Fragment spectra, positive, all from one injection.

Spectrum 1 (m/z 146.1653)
very strong, 70-100% at m/z 72.0810 [C4H10N+ (C3H10N2 lost)].
medium, 10-30% at m/z 112.1122, 129.1387 [C7H17N2+ (NH3 lost)], 146.1653 [precursor].
weak, 0-10% at m/z 58.0655 [C3H8N+ (C4H12N2 lost)], 75.0919 [C3H11N2+ (C4H9N lost)], 84.0810.
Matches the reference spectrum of spermidine. Formula C7H19N3, ion [M+H]+, structure NCCCCNCCCN. RT 1.0 min.

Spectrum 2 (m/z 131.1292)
very strong, 70-100% at m/z 72.0810 [C4H10N+ (CH5N3 lost)].
strong, 30-70% at m/z 60.0560.
medium, 10-30% at m/z 114.1028 [C5H12N3+ (NH3 lost)], 131.1295 [precursor].
weak, 0-10% at m/z 71.9295, 97.0762, 107.9506.
C5H14N4, seen as [M+H]+; assigned to Agmatine, N=C(N)NCCCCN. RT 1.1 min.
Ranked candidates for C5H14N4 [M+H]+: Agmatine, N=C(N)NCCCCN (0.94); none of these (0.06)

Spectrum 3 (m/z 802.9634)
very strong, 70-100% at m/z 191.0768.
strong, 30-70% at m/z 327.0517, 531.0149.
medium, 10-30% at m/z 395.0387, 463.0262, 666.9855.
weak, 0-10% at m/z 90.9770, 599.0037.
Unassigned. RT 1.2 min.

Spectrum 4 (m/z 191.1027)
very strong, 70-100% at m/z 128.0707 [C6H10NO2+ (CH5NO2 lost)].
strong, 30-70% at m/z 82.0653 [C5H8N+ (C2H7NO4 lost)].
medium, 10-30% at m/z 173.0925 [C7H13N2O3+ (H2O lost)], 191.1028 [precursor].
weak, 0-10% at m/z 55.0547 [C4H7+ (C3H8N2O4 lost)], 84.0810 [C5H10N+ (C2H5NO4 lost)], 174.0761 [C7H12NO4+ (NH3 lost)].
[M+H]+, C7H14N2O4, NC(CCCC(N)C(=O)O)C(=O)O, 2,6-diaminopimelic acid [level 2]. RT 1.3 min.

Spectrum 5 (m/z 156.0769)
very strong, 70-100% at m/z 110.0715 [C5H8N3+ histidine immonium].
medium, 10-30% at m/z 83.0606 [C4H7N2+ (C2H3NO2 lost)], 156.0770 [precursor].
weak, 0-10% at m/z 93.0451 [C5H5N2+ (CH5NO2 lost)], 95.0605 [C5H7N2+ (CH3NO2 lost)].
C6H9N3O2, seen as [M+H]+. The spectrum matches histidine, NC(Cc1cnc[nH]1)C(=O)O (MSI level 2). RT 1.3 min.

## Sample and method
Species: Camellia sinensis
MS platform: Thermo Q-Exactive Focus
Preparation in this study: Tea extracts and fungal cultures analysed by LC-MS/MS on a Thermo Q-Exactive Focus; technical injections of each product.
Run details: material: dark tea leaves
Title: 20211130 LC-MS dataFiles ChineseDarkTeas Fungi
